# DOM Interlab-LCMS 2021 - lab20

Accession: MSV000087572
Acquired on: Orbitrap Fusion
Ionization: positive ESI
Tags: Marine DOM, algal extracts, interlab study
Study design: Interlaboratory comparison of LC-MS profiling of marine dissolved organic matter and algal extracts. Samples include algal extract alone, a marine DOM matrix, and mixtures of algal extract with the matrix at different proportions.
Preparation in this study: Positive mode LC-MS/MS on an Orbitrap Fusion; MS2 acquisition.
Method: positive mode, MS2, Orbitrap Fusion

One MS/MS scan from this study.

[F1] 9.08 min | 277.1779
137.059 <0.496> = C8H9O2+
147.043 <0.562> = C9H7O2+
165.053 <0.491> = C9H9O3+
203.105 <0.464> = C13H15O2+ loss of C4H10O
217.120 <0.436> = C14H17O2+ loss of C3H8O
217.157 <0.398> = C15H21O+ loss of C2H4O2
221.115 <0.308> = C13H17O3+ loss of C4H8
245.151 <0.612> = C16H21O2+ loss of CH4O
259.167 <0.335> = C17H23O2+ loss of H2O
277.177 <1.000> = C17H25O3+ (precursor)

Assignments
F1 (277.1779): The ion is C17H25O3+.
